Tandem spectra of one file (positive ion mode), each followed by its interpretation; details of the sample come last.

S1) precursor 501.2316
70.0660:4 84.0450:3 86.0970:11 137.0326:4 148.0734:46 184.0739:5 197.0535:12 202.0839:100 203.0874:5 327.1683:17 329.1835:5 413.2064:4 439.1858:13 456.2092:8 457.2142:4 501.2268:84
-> No annotation. Observed at 3.4 min.

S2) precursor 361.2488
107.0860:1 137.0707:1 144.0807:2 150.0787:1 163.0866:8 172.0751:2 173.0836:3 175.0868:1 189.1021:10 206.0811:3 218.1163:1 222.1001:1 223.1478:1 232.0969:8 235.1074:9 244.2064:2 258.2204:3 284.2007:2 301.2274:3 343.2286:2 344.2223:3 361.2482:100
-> Formula only (level 4): C21H32N2O3, [M+H]+. Observed at 4.5 min.
Annotated peaks: m/z 361.2482 C21H33N2O3+ (precursor) | m/z 344.2223 C21H30NO3+ | m/z 301.2274 C19H29N2O+ | m/z 284.2007 C19H26NO+ | m/z 244.2064 C17H26N+ | m/z 235.1074 C12H15N2O3+ | m/z 232.0969 C13H14NO3+ | m/z 222.1001 C11H14N2O3+• | m/z 206.0811 C11H12NO3+ | m/z 189.1021 C11H13N2O+ | m/z 173.0836 C11H11NO+• | m/z 172.0751 C11H10NO+ | m/z 163.0866 C9H11N2O+ | m/z 150.0787 C8H10N2O+• | m/z 144.0807 C10H10N+ | m/z 137.0707 C7H9N2O+ | m/z 107.0860 C8H11+

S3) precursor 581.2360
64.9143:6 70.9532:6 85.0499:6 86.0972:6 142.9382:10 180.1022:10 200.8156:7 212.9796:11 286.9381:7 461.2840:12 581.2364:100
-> Unknown. Observed at 4.7 min.

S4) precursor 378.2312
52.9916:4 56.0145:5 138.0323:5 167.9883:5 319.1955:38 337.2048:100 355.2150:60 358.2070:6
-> No confident match or formula. Observed at 6.5 min.

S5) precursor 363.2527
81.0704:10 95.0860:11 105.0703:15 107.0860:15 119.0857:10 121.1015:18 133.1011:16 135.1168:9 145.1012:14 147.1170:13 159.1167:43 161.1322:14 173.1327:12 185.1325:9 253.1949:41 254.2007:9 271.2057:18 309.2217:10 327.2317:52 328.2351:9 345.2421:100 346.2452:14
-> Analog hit: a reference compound | COC(=O)CCC(C)C1CCC2C3CC(=O)C4CC(O)CCC4(C)C3CCC12C | [M+H]+ | delta -42.0470 | -C3H6. Ion C22H35O4+, neutral C22H34O4. Treat the relationship as a lead only. Observed at 4.6 min.
Annotated peaks: m/z 345.2421 C22H33O3+ | m/z 327.2317 C22H31O2+ | m/z 185.1325 C14H17+ | m/z 173.1327 C13H17+ | m/z 161.1322 C12H17+ | m/z 159.1167 C12H15+ | m/z 147.1170 C11H15+ | m/z 145.1012 C11H13+ | m/z 135.1168 C10H15+ | m/z 133.1011 C10H13+ | m/z 121.1015 C9H13+ | m/z 119.0857 C9H11+ | m/z 107.0860 C8H11+ | m/z 105.0703 C8H9+ | m/z 95.0860 C7H11+ | m/z 81.0704 C6H9+

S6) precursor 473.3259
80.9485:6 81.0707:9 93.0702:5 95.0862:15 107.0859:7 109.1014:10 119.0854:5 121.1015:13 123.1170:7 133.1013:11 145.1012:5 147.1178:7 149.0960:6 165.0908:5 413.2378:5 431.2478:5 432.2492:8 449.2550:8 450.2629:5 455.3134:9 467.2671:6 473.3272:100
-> Composition C29H45O5+; not identified further. Estimated probability 0.96. Observed at 5.2 min.
Annotated peaks: m/z 473.3272 C29H45O5+ (precursor) | m/z 165.0908 C10H13O2+ | m/z 149.0960 C10H13O+ | m/z 147.1178 C11H15+ | m/z 145.1012 C11H13+ | m/z 133.1013 C10H13+ | m/z 123.1170 C9H15+ | m/z 121.1015 C9H13+ | m/z 119.0854 C9H11+ | m/z 109.1014 C8H13+ | m/z 107.0859 C8H11+ | m/z 95.0862 C7H11+ | m/z 93.0702 C7H9+ | m/z 81.0707 C6H9+
Candidates for C29H44O5 [M+H]+, with the chance of each: 0.15 CC(=O)OC1OC=C2CCC3C4(C)CCC5C(C)(C)CCCC5(C)C4CC(OC(C)=O)C3(C)C21 | 0.85 none of these

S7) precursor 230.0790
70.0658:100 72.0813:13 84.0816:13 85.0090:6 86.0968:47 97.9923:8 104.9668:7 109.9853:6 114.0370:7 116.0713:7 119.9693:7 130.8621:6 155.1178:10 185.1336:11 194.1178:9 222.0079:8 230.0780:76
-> Composition C11H13NNaO3+; not identified further. Another ion of the same compound would help confirm this. Estimated probability 0.91. Observed at 2.7 min.
Annotated peaks: m/z 230.0780 C11H13NNaO3+ (precursor) | m/z 116.0713 C5H10NO2+ | m/z 109.9853 C2HNNaO3+ | m/z 84.0816 C5H10N+ | m/z 72.0813 C4H10N+ | m/z 70.0658 C4H8N+

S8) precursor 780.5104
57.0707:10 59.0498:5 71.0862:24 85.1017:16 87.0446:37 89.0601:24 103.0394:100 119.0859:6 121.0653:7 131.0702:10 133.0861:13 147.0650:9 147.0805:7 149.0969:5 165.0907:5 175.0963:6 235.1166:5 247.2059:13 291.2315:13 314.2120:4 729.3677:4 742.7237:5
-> Likely formula C39H70O14 ([M+NH4]+, ion C39H74NO14+). Likely class: Phenol ethers. Estimated probability 0.99. Observed at 6.8 min.
Annotated peaks: m/z 314.2120 C20H28NO2+ | m/z 291.2315 C19H31O2+ | m/z 247.2059 C17H27O+ | m/z 175.0963 C8H15O4+ | m/z 165.0907 C10H13O2+ | m/z 149.0969 C10H13O+ | m/z 147.0805 C10H11O+ | m/z 147.0650 C6H11O4+ | m/z 133.0861 C6H13O3+ | m/z 131.0702 C6H11O3+ | m/z 121.0653 C8H9O+ | m/z 119.0859 C9H11+ | m/z 103.0394 C4H7O3+ | m/z 89.0601 C4H9O2+ | m/z 87.0446 C4H7O2+ | m/z 85.1017 C6H13+ | m/z 71.0862 C5H11+ | m/z 59.0498 C3H7O+ | m/z 57.0707 C4H9+
Candidates for C39H70O14 [M+NH4]+, with the chance of each: 0.43 CCCCCCCCCc1ccc(OCCOCCOCCOCCOCCOCCOCCOCCOCCOCCOCCOCC(=O)O)cc1 | 0.06 CCC(C)CCC(CC)c1ccc(OCCOCCOCCOCCOCCOCCOCCOCCOCCOCCOCCOCC(=O)O)cc1 | 0.51 none of these

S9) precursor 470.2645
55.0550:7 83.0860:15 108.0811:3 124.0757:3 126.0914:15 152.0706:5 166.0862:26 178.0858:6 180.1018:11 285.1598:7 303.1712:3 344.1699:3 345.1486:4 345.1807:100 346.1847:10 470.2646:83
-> Composition C26H36N3O5+; not identified further. Possibly formed in the source. Estimated probability 0.91. Observed at 3.6 min.
Annotated peaks: m/z 470.2646 C26H36N3O5+ (precursor) | m/z 345.1807 C19H25N2O4+ | m/z 345.1486 C23H21O3+ | m/z 285.1598 C17H21N2O2+ | m/z 180.1018 C10H14NO2+ | m/z 178.0858 C10H12NO2+ | m/z 166.0862 C9H12NO2+ | m/z 152.0706 C8H10NO2+ | m/z 126.0914 C7H12NO+ | m/z 83.0860 C6H11+ | m/z 55.0550 C4H7+

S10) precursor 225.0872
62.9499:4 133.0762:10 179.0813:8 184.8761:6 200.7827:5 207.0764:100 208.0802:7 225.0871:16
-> Likely formula C10H12N2O4 ([M+H]+, ion C10H13N2O4+). Estimated probability 0.95. Observed at 1.4 min.
Annotated peaks: m/z 225.0871 C10H13N2O4+ (precursor) | m/z 207.0764 C10H11N2O3+ | m/z 179.0813 C9H11N2O2+ | m/z 133.0762 C8H9N2+
Candidates for C10H12N2O4 [M+H]+, with the chance of each: 0.28 3-[5-(2-carboxyethyl)pyrazin-2-yl]propanoic acid, O=C(O)CCc1cnc(CCC(=O)O)cn1 | 0.72 none of these

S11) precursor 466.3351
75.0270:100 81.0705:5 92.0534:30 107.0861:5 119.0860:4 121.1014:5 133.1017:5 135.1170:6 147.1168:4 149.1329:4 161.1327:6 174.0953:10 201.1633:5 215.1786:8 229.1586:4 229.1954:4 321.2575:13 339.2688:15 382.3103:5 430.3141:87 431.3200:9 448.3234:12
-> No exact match. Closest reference: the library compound, CSCCCNC(=O)CCC(C)C1CCC2C3C(O)CC4CC(O)CCC4(C)C3CCC12C ([M+H]+ 480.3506), shifted by -14.0157 (-CH2). That gives C27H47NO3S ([M+H]+). Reads as one CH2 fewer (demethylated form or lower homolog). The link is tentative. Observed at 5.9 min.
Annotated peaks: m/z 430.3141 C27H44NOS+ | m/z 382.3103 C26H40NO+ | m/z 339.2688 C24H35O+ | m/z 321.2575 C24H33+ | m/z 229.1954 C17H25+ | m/z 229.1586 C16H21O+ | m/z 201.1633 C15H21+ | m/z 174.0953 C8H16NOS+ | m/z 161.1327 C12H17+ | m/z 149.1329 C11H17+ | m/z 147.1168 C11H15+ | m/z 135.1170 C10H15+ | m/z 133.1017 C10H13+ | m/z 121.1014 C9H13+ | m/z 119.0860 C9H11+ | m/z 107.0861 C8H11+ | m/z 92.0534 C3H10NS+ | m/z 75.0270 C3H7S+

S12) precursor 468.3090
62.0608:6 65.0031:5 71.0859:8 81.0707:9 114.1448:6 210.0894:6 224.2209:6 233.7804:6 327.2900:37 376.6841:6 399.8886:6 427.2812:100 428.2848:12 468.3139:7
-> Level 4: C22H47NO7P+. Observed at 6.4 min.
Annotated peaks: m/z 468.3139 C22H47NO7P+ (precursor) | m/z 427.2812 C20H44O7P+ | m/z 327.2900 C20H39O3+ | m/z 210.0894 C7H17NO4P+ | m/z 81.0707 C6H9+ | m/z 71.0859 C5H11+ | m/z 65.0031 C4HO+ | m/z 62.0608 C2H8NO+

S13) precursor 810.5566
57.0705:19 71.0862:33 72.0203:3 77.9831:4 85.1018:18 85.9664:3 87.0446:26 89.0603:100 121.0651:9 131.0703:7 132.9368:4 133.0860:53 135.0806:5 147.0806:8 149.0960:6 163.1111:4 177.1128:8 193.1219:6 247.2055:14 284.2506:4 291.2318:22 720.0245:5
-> Likely formula C41H76O14 ([M+NH4]+, ion C41H80NO14+). Likely class: Phenol ethers. Estimated probability 0.93. Observed at 6.8 min.
Annotated peaks: m/z 291.2318 C19H31O2+ | m/z 247.2055 C17H27O+ | m/z 193.1219 C12H17O2+ | m/z 177.1128 C8H17O4+ | m/z 149.0960 C10H13O+ | m/z 147.0806 C10H11O+ | m/z 135.0806 C9H11O+ | m/z 133.0860 C6H13O3+ | m/z 131.0703 C6H11O3+ | m/z 121.0651 C8H9O+ | m/z 89.0603 C4H9O2+ | m/z 87.0446 C4H7O2+ | m/z 85.1018 C6H13+ | m/z 71.0862 C5H11+ | m/z 57.0705 C4H9+
Candidates for C41H76O14 [M+NH4]+, with the chance of each: 0.46 CCCCCCCCCc1ccc(OCCOCCOCCOCCOCCOCCOCCOCCOCCOCCOCCOCCOCCO)cc1 | 0.07 CCCCCCC(C)(C)c1ccc(OCCOCCOCCOCCOCCOCCOCCOCCOCCOCCOCCOCCOCCO)cc1 | 0.05 CCC(C)CCC(CC)c1ccc(OCCOCCOCCOCCOCCOCCOCCOCCOCCOCCOCCOCCOCCO)cc1 | 0.04 CCCCCC(C)(CC)c1ccc(OCCOCCOCCOCCOCCOCCOCCOCCOCCOCCOCCOCCOCCO)cc1 | 0.38 none of these

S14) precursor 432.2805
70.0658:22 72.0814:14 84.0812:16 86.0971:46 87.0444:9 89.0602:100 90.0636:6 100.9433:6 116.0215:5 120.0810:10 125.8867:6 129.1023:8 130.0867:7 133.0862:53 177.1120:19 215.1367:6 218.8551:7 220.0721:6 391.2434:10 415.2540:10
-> Composition C18H42NO10+; not identified further. Likely class: Organooxygen compounds. Estimated probability 1.00. Observed at 2.6 min.
Annotated peaks: m/z 415.2540 C18H39O10+ | m/z 177.1120 C8H17O4+ | m/z 133.0862 C6H13O3+ | m/z 89.0602 C4H9O2+ | m/z 87.0444 C4H7O2+

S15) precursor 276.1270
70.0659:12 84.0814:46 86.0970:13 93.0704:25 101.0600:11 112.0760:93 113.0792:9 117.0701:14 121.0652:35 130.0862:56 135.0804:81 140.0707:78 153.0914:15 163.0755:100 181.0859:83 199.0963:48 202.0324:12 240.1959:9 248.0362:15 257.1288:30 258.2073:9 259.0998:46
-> Composition C12H22NO4S+; not identified further. Estimated probability 0.91. Observed at 2.5 min.
Annotated peaks: m/z 259.0998 C12H19O4S+ | m/z 199.0963 C10H15O4+ | m/z 181.0859 C10H13O3+ | m/z 163.0755 C10H11O2+ | m/z 153.0914 C9H13O2+ | m/z 135.0804 C9H11O+ | m/z 121.0652 C8H9O+ | m/z 117.0701 C9H9+ | m/z 101.0600 C5H9O2+ | m/z 93.0704 C7H9+

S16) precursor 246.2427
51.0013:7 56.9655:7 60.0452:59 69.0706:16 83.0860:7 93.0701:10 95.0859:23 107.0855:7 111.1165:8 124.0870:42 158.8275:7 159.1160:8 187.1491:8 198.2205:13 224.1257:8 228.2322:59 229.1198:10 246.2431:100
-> Composition C14H32NO2+; not identified further. Estimated probability 0.92. Observed at 4.8 min.
Annotated peaks: m/z 246.2431 C14H32NO2+ (precursor) | m/z 228.2322 C14H30NO+ | m/z 111.1165 C8H15+ | m/z 107.0855 C8H11+ | m/z 95.0859 C7H11+ | m/z 93.0701 C7H9+ | m/z 83.0860 C6H11+ | m/z 69.0706 C5H9+ | m/z 60.0452 C2H6NO+

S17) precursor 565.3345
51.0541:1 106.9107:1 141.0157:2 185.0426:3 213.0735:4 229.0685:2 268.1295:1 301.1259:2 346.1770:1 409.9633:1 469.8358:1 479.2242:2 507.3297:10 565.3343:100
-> Likely formula C29H50O9 ([M+Na]+, ion C29H50NaO9+). Likely class: Benzene and substituted derivatives. Estimated probability 0.92. Observed at 6.9 min.
Annotated peaks: m/z 565.3343 C29H50NaO9+ (precursor) | m/z 507.3297 C27H48NaO7+ | m/z 346.1770 C18H27NaO5+• | m/z 301.1259 C12H22NaO7+ | m/z 229.0685 C8H14NaO6+ | m/z 213.0735 C8H14NaO5+ | m/z 185.0426 C6H10NaO5+ | m/z 141.0157 C4H6NaO4+
Candidates for C29H50O9 [M+Na]+, with the chance of each: 0.09 CCCCCCC(C)(C)c1ccc(OCCOCCOCCOCCOCCOCCOCC(=O)O)cc1 (in silico) | 0.05 CCC(C)CCC(CC)c1ccc(OCCOCCOCCOCCOCCOCCOCC(=O)O)cc1 | 0.86 none of these

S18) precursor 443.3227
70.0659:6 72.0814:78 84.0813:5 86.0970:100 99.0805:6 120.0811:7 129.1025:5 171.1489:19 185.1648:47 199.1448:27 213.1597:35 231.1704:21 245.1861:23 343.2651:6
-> Likely formula C22H42N4O5 ([M+H]+, ion C22H43N4O5+). Likely class: Polypeptides. Estimated probability 0.97. Observed at 3.2 min.
Annotated peaks: m/z 245.1861 C12H25N2O3+ | m/z 231.1704 C11H23N2O3+ | m/z 213.1597 C11H21N2O2+ | m/z 199.1448 C10H19N2O2+ | m/z 185.1648 C10H21N2O+ | m/z 171.1489 C9H19N2O+ | m/z 129.1025 C6H13N2O+ | m/z 120.0811 C8H10N+ | m/z 99.0805 C6H11O+ | m/z 86.0970 C5H12N+ | m/z 84.0813 C5H10N+ | m/z 72.0814 C4H10N+ | m/z 70.0659 C4H8N+

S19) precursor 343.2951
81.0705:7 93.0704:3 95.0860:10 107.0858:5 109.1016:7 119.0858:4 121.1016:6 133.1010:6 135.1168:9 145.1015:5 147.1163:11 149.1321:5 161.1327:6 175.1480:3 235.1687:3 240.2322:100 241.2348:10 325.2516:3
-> Composition C19H39N2O3+; not identified further. Likely class: Carboxylic acids and derivatives. Estimated probability 1.00. Observed at 4.9 min.
Annotated peaks: m/z 240.2322 C15H30NO+ | m/z 161.1327 C12H17+ | m/z 149.1321 C11H17+ | m/z 147.1163 C11H15+ | m/z 145.1015 C11H13+ | m/z 135.1168 C10H15+ | m/z 133.1010 C10H13+ | m/z 121.1016 C9H13+ | m/z 109.1016 C8H13+ | m/z 107.0858 C8H11+ | m/z 95.0860 C7H11+ | m/z 81.0705 C6H9+

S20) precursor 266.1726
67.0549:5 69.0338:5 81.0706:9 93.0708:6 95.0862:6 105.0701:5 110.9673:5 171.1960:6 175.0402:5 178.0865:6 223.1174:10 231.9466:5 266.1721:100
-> Likely formula C13H25NO3 ([M+Na]+, ion C13H25NNaO3+). Likely class: Fatty Acyls. Another ion of the same compound would help confirm this. Estimated probability 0.90. Observed at 4.3 min.
Annotated peaks: m/z 266.1721 C13H25NNaO3+ (precursor) | m/z 105.0701 C8H9+ | m/z 95.0862 C7H11+ | m/z 93.0708 C7H9+ | m/z 81.0706 C6H9+ | m/z 69.0338 C4H5O+ | m/z 67.0549 C5H7+

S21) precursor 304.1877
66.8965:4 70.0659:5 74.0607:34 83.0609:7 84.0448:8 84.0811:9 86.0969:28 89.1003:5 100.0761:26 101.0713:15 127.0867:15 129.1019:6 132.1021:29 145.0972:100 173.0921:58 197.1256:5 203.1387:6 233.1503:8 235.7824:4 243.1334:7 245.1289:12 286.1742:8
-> Likely formula C13H25N3O5 ([M+H]+, ion C13H26N3O5+). Likely class: Polypeptides. Estimated probability 0.99. Observed at 0.9 min.
Annotated peaks: m/z 243.1334 C11H19N2O4+ | m/z 233.1503 C10H21N2O4+ | m/z 203.1387 C9H19N2O3+ | m/z 173.0921 C7H13N2O3+ | m/z 145.0972 C6H13N2O2+ | m/z 132.1021 C6H14NO2+ | m/z 129.1019 C6H13N2O+ | m/z 127.0867 C6H11N2O+ | m/z 101.0713 C4H9N2O+ | m/z 100.0761 C5H10NO+ | m/z 86.0969 C5H12N+ | m/z 84.0811 C5H10N+ | m/z 84.0448 C4H6NO+ | m/z 83.0609 C4H7N2+ | m/z 74.0607 C3H8NO+ | m/z 70.0659 C4H8N+
Candidates for C13H25N3O5 [M+H]+, with the chance of each: 0.11 Ala-Thr-Leu, CC(C)CC(NC(=O)C(NC(=O)C(C)N)C(C)O)C(=O)O | 0.06 Thr-Ala-Leu, CC(C)CC(NC(=O)C(C)NC(=O)C(N)C(C)O)C(=O)O | 0.04 Ala-Thr-Ile, CCC(C)C(NC(=O)C(NC(=O)C(C)N)C(C)O)C(=O)O | 0.79 none of these

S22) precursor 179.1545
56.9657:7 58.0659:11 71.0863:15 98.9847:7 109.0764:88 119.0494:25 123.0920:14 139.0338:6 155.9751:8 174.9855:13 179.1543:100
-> Composition C11H19N2+; not identified further. Estimated probability 0.99. Observed at 1.1 min.
Annotated peaks: m/z 179.1543 C11H19N2+ (precursor) | m/z 123.0920 C7H11N2+ | m/z 109.0764 C6H9N2+ | m/z 71.0863 C5H11+ | m/z 58.0659 C3H8N+

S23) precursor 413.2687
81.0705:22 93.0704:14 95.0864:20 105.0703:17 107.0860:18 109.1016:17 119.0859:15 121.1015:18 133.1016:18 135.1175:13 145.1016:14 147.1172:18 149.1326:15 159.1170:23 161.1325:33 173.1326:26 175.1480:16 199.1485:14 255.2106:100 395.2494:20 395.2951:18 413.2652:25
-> Composition C26H37O4+; not identified further. Likely class: Steroids and steroid derivatives. Estimated probability 0.97. Observed at 4.9 min.
Annotated peaks: m/z 413.2652 C26H37O4+ (precursor) | m/z 255.2106 C19H27+ | m/z 199.1485 C15H19+ | m/z 175.1480 C13H19+ | m/z 173.1326 C13H17+ | m/z 161.1325 C12H17+ | m/z 159.1170 C12H15+ | m/z 149.1326 C11H17+ | m/z 147.1172 C11H15+ | m/z 145.1016 C11H13+ | m/z 135.1175 C10H15+ | m/z 133.1016 C10H13+ | m/z 121.1015 C9H13+ | m/z 119.0859 C9H11+ | m/z 109.1016 C8H13+ | m/z 107.0860 C8H11+ | m/z 105.0703 C8H9+ | m/z 95.0864 C7H11+ | m/z 93.0704 C7H9+ | m/z 81.0705 C6H9+

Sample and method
Source: Rattus norvegicus
Mass spectrometer: Q Exactive
Study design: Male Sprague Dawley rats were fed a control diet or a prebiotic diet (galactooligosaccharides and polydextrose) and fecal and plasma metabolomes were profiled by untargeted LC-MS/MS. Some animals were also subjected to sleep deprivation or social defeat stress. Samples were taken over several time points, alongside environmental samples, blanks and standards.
Sample: sleep: sleep deprivation; latitude and longitude as deposited: 42.06 N, 87.67 W; time: time point 3; treatment: prebiotic diet (GOS and polydextrose); extract: methanol-water methanol-water (1:1); strain: Sprague Dawley; material: feces; method: C18 reverse phase, positive mode, Q Exactive
Data set: ONR Primary - Stool and Plasma
